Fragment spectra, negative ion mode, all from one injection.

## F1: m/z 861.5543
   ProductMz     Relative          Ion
     281.249          100  C18H33O2-
     241.012           34  C6H10O8P-
     152.996           17   C3H6O5P-
      78.959           14       O3P-
     223.001            9   C6H8O7P-
     279.233            8  C18H31O2-
     283.264            7  C18H35O2-
      96.970            4
     297.038            4
     259.022            4
     417.242            3
     579.295            3
     315.049            2
Interpretation: C45H82O13P-; most likely C45H83O13P as [M-H]-. No structure assigned. Retention 11.3 min.

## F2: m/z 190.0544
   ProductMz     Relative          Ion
     148.044          100 C5H10NO2S- (loss of C2H2O)
     142.051           74 C6H8NO3- (loss of CH4S)
     190.054           39  precursor
      98.061           24 C5H8NO- (loss of C2H4O2S)
      84.045           16    C4H6NO-
     147.031           10
     112.040            9 C5H6NO2- (loss of C2H6OS)
Interpretation: Putatively N-acetyl-dl-methionine (C7H13NO3S, [M-H]-): CSCCC(N=C(C)O)C(=O)O. Retention 11.4 min.

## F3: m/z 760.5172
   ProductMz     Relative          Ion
     283.264          100  C18H35O2-
     152.996           97   C3H6O5P-
     255.233           80  C16H31O2-
      78.959           55       O3P-
     281.249           37  C18H33O2-
     253.217           34  C16H29O2-
      96.970            9     H2O4P-
     419.257            3
     409.236            3
     391.226            3
     437.267            3
     134.985            2
     171.006            2
Interpretation: C40H75NO10P-; most likely C40H76NO10P as [M-H]-. No structure assigned. Likely class: Glycerophospholipids. Retention 11.4 min.

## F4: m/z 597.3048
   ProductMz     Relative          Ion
     281.249          100  C18H33O2-
     152.996           88   C3H6O5P-
     241.012           32  C6H10O8P-
     315.049           17 C9H16O10P-
      78.959           15       O3P-
     223.001           12   C6H8O7P-
     171.007            4   C3H8O6P-
     597.305            3  precursor
     259.022            3
      96.970            3
Interpretation: Level 3: LPI 18:1 | C27H51O12P | [M-H]-. The chain is known only by its carbons and double bonds. Retention 11.4 min.

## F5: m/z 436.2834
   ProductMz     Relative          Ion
     196.038          100 C5H11NO5P-
      78.959           78       O3P-
     239.238           72   C16H31O-
     140.012           68  C2H7NO4P-
     436.284           52  precursor
     375.231           14 C19H36O5P- (loss of C2H7NO)
     152.996           11   C3H6O5P-
Interpretation: Composition C21H43NO6P-; not identified further. Retention 11.5 min.

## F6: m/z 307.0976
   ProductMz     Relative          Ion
     161.025          100    C9H5O3-
     250.064           74 C16H10O3-•
     307.098           61  precursor
     229.135           37
      91.055           33      C7H7-
     137.072           15
      57.034           12     C3H5O-
      98.025            8
     117.035            6     C8H5O-
      83.025            5
     158.061            4
     223.076            2
Interpretation: C19H15O4-; most likely C19H16O4 as [M-H]-. No structure assigned. Likely class: Coumarins and derivatives. Retention 11.5 min.

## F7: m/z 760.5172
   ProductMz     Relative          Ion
     283.264          100  C18H35O2-
     152.996           99   C3H6O5P-
     255.233           79  C16H31O2-
      78.959           56       O3P-
     281.249           40  C18H33O2-
     253.217           35  C16H29O2-
      96.970            9     H2O4P-
     419.257            4
     391.226            4
     437.268            4
     171.006            3
     409.237            2
Interpretation: C40H75NO10P-; most likely C40H76NO10P as [M-H]-. No structure assigned. Retention 11.5 min.

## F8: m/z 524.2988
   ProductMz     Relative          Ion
     152.996          100   C3H6O5P-
      78.959           22       O3P-
     437.268            4 C21H42O7P- (loss of C3H5NO2)
     171.007            3   C3H8O6P-
     283.264            2  C18H35O2-
Interpretation: LPS 18:0, C24H48NO9P, [M-H]- (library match). Retention 11.5 min.

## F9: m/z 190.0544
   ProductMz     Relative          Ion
     148.044          100 C5H10NO2S- (loss of C2H2O)
     142.051           73 C6H8NO3- (loss of CH4S)
     147.031           47
     190.055           39  precursor
      98.061           24 C5H8NO- (loss of C2H4O2S)
      84.045           16    C4H6NO-
     112.040           11 C5H6NO2- (loss of C2H6OS)
     148.015            5
     119.036            4
     100.004            3
Interpretation: Level 2: N-acetyl-dl-methionine | C7H13NO3S | [M-H]- | CSCCC(N=C(C)O)C(=O)O. Retention 11.6 min.

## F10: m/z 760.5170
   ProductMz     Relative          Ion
     283.264          100  C18H35O2-
     152.996           96   C3H6O5P-
     255.233           78  C16H31O2-
      78.959           52       O3P-
     281.249           37  C18H33O2-
     253.217           35  C16H29O2-
      96.970            9     H2O4P-
     391.226            4
     419.257            3
     437.268            2
     409.237            2
     134.985            2
     171.007            2
Interpretation: C40H75NO10P-; most likely C40H76NO10P as [M-H]-. No structure assigned. Retention 11.6 min.

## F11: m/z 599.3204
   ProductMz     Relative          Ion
     283.264          100  C18H35O2-
     152.996           62   C3H6O5P-
     241.012           48  C6H10O8P-
     315.049           21 C9H16O10P-
      78.959           12       O3P-
     599.321           10  precursor
      96.970            3
     419.257            3
     223.001            2
Interpretation: Level 3: LPI 18:0 | C27H53O12P | [M-H]-. Retention 11.6 min.

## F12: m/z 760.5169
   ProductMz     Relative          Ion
     283.264          100  C18H35O2-
     152.996          100   C3H6O5P-
     255.233           79  C16H31O2-
      78.959           53       O3P-
     281.249           41  C18H33O2-
     253.217           35  C16H29O2-
      96.970            7     H2O4P-
     419.257            4 C21H40O6P-
     391.226            4
     437.268            3
     409.237            2
     134.985            2
     171.007            2
Interpretation: C40H75NO10P-; most likely C40H76NO10P as [M-H]-. No structure assigned. Likely class: Glycerophospholipids. Retention 11.7 min.

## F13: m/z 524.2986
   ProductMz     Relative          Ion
     152.996          100   C3H6O5P-
      78.959           23       O3P-
     437.268            4 C21H42O7P- (loss of C3H5NO2)
     171.007            4   C3H8O6P-
     283.264            2  C18H35O2-
Interpretation: Lipid LPS 18:0 (C24H48NO9P, [M-H]-), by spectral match. Retention 11.8 min.

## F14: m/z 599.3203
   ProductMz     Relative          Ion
     283.264          100  C18H35O2-
     152.996           67   C3H6O5P-
     241.012           48  C6H10O8P-
     315.049           20 C9H16O10P-
      78.959           13       O3P-
     599.321            9  precursor
      96.970            3
     419.257            2
     281.249            2
     223.001            2
Interpretation: Fragments are those of a lysophosphatidylinositol. Mass fits LPI 18:0, C27H53O12P, as [M-H]-. Retention 11.8 min.

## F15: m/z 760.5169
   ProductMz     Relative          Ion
     283.264          100  C18H35O2-
     152.996           96   C3H6O5P-
     255.233           76  C16H31O2-
      78.959           51       O3P-
     281.249           37  C18H33O2-
     253.217           33  C16H29O2-
      96.970            9     H2O4P-
     419.257            4
     391.226            3
     437.268            3
     409.236            2
     171.007            2
Interpretation: C40H75NO10P-; most likely C40H76NO10P as [M-H]-. No structure assigned. Retention 11.9 min.

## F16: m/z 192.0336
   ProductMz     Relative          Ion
     114.056          100 C5H8NO2- (loss of CH2O2S)
     192.034           11  precursor
      71.013            6    C3H3O2-
     150.023            5 C4H8NO3S- (loss of C2H2O)
     158.046            4 C6H8NO4- (loss of H2S)
     105.001            3
Interpretation: C6H10NO4S-; most likely C6H11NO4S as [M-H]-. No structure assigned. Likely class: Carboxylic acids and derivatives. Retention 11.9 min.
Structure candidates for C6H11NO4S [M-H]-, most likely first: 8% 2-(1-carboxyethylamino)-3-sulfanylpropanoic acid, CC(NC(CS)C(=O)O)C(=O)O; 5% 2-(2-sulfanylethylamino)butanedioic acid, O=C(O)CC(NCCS)C(=O)O; 87% other

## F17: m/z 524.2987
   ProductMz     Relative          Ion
     152.996          100   C3H6O5P-
      78.959           23       O3P-
     171.007            4   C3H8O6P-
     437.267            3 C21H42O7P- (loss of C3H5NO2)
Interpretation: C24H48NO9P, seen as [M-H]-: LPS 18:0. Retention 11.9 min.

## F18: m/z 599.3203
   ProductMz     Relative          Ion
     283.264          100  C18H35O2-
     152.996           62   C3H6O5P-
     241.012           46  C6H10O8P-
     315.049           22 C9H16O10P-
      78.959           12       O3P-
     599.320           10  precursor
      96.970            3
Interpretation: Level 3: LPI 18:0 | C27H53O12P | [M-H]-. Branching and the place of the chain on the backbone are not determined. Retention 12.0 min.

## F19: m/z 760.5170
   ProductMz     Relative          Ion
     283.264          100  C18H35O2-
     152.996           89   C3H6O5P-
     255.233           74  C16H31O2-
      78.959           47       O3P-
     281.249           35  C18H33O2-
     253.217           34  C16H29O2-
      96.970            8     H2O4P-
     437.268            4
     391.226            3
     419.258            3
     134.986            2
     171.007            2
Interpretation: C40H75NO10P-; most likely C40H76NO10P as [M-H]-. No structure assigned. Likely class: Glycerophospholipids. Retention 12.0 min.

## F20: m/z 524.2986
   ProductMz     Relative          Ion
     152.996          100   C3H6O5P-
      78.959           23       O3P-
     171.007            4   C3H8O6P-
     437.268            3 C21H42O7P- (loss of C3H5NO2)
Interpretation: [M-H]- of LPS 18:0, C24H48NO9P; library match, given at the level the spectrum supports. Retention 12.0 min.

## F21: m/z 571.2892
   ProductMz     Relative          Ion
     255.233          100  C16H31O2-
     152.996           61   C3H6O5P-
     241.012           47  C6H10O8P-
     315.049           21 C9H16O10P-
      78.959           11       O3P-
     571.289           11  precursor
     391.226            4
      96.970            3
Interpretation: LPI 16:0, C25H49O12P, [M-H]-; lysophosphatidylinositol by its class-specific fragments. Retention 12.1 min.

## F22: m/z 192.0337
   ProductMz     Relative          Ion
     114.056          100 C5H8NO2- (loss of CH2O2S)
     192.034            5  precursor
      71.014            5    C3H3O2-
     158.046            4 C6H8NO4- (loss of H2S)
     105.002            4
Interpretation: C6H10NO4S-; most likely C6H11NO4S as [M-H]-. No structure assigned. Likely class: Carboxylic acids and derivatives. Retention 12.2 min.
Structure candidates for C6H11NO4S [M-H]-, most likely first: 8% 2-(1-carboxyethylamino)-3-sulfanylpropanoic acid, CC(NC(CS)C(=O)O)C(=O)O; 5% 2-(2-sulfanylethylamino)butanedioic acid, O=C(O)CC(NCCS)C(=O)O; 87% other

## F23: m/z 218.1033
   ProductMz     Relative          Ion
      88.040          100   C3H6NO2-
     146.082           65 C6H12NO3- (piece *NC(=O)C(O)C(C)(C)CO)
     218.103           19  precursor
      71.013           12    C3H3O2-
      71.050            6 C4H7O- (piece *C(C)(C)CO)
Interpretation: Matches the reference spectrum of pantothenic acid. Formula C9H17NO5, ion [M-H]-, structure CC(C)(CO)C(O)C(=O)NCCC(=O)O. Retention 12.3 min.

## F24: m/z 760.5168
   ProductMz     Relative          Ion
     283.264          100  C18H35O2-
     152.996           97   C3H6O5P-
     255.233           84  C16H31O2-
      78.959           52       O3P-
     281.249           37  C18H33O2-
     253.217           35  C16H29O2-
      96.970            8     H2O4P-
     419.257            4 C21H40O6P-
     437.268            4
     391.226            3
     409.236            2
     171.007            2
Interpretation: C40H75NO10P-; most likely C40H76NO10P as [M-H]-. No structure assigned. Retention 12.3 min.

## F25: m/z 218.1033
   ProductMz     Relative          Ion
      88.040          100   C3H6NO2-
     146.082           65 C6H12NO3- (piece *NC(=O)C(O)C(C)(C)CO)
     218.103           20  precursor
      71.013           11    C3H3O2-
      71.050            6 C4H7O- (piece *C(C)(C)CO)
Interpretation: [M-H]-, C9H17NO5, CC(C)(CO)C(O)C(=O)NCCC(=O)O, pantothenic acid [level 2]. Retention 12.4 min.

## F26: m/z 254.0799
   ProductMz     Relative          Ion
      88.040          100   C3H6NO2-
     218.103           81 C9H16NO5- (loss of HCl)
     146.083           30 C6H12NO3- (piece *NC(=O)C(O)C(C)(C)CO)
     152.109            4
      75.883            4
      94.070            4
      88.932            4
      98.943            3
      53.055            3
Interpretation: [M+Cl]- of C9H17NO5: pantothenic acid, CC(C)(CO)C(O)C(=O)NCCC(=O)O. Retention 12.4 min.
Structure candidates for C9H17NO5 [M+Cl]-, most likely first: 96% pantothenic acid, CC(C)(CO)C(O)C(=O)NCCC(=O)O; 4% other

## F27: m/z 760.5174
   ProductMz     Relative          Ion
     283.264          100  C18H35O2-
     152.996           95   C3H6O5P-
     255.233           82  C16H31O2-
      78.959           50       O3P-
     281.249           38  C18H33O2-
     253.217           34  C16H29O2-
      96.970            9     H2O4P-
     437.269            4
     391.224            3
     409.236            3
     419.257            3
     134.985            2
Interpretation: C40H75NO10P-; most likely C40H76NO10P as [M-H]-. No structure assigned. Retention 12.5 min.

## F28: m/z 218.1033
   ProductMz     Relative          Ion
      88.040          100   C3H6NO2-
     146.082           65 C6H12NO3- (piece *NC(=O)C(O)C(C)(C)CO)
     218.103           17  precursor
      71.013           12    C3H3O2-
      71.050            6 C4H7O- (piece *C(C)(C)CO)
Interpretation: Level 2: pantothenic acid | C9H17NO5 | [M-H]- | CC(C)(CO)C(O)C(=O)NCCC(=O)O. Retention 12.5 min.

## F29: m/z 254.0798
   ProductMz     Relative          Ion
      88.040          100   C3H6NO2-
     218.103           97 C9H16NO5- (loss of HCl)
     146.083           45 C6H12NO3- (piece *NC(=O)C(O)C(C)(C)CO)
     181.858            8
      71.013            7    C3H3O2-
     217.850            6
     200.142            6
     104.135            6
     157.964            5
     181.131            5
     154.124            5
     115.030            5
     196.129            5
     226.094            4
      76.909            4
Interpretation: [M+Cl]- of C9H17NO5: pantothenic acid, CC(C)(CO)C(O)C(=O)NCCC(=O)O. Retention 12.6 min.
Structure candidates for C9H17NO5 [M+Cl]-, most likely first: 95% pantothenic acid, CC(C)(CO)C(O)C(=O)NCCC(=O)O; 5% other

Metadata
Source: Mus musculus
Instrument: Thermo Exactive Plus Orbitrap
Study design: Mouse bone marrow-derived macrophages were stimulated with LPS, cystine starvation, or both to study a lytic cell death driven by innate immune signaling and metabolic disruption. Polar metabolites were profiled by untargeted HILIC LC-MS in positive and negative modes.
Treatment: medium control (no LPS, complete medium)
Genotype: wild type
Method: HILIC, negative mode
Material: bone marrow-derived macrophages
Time: 9 h
Title: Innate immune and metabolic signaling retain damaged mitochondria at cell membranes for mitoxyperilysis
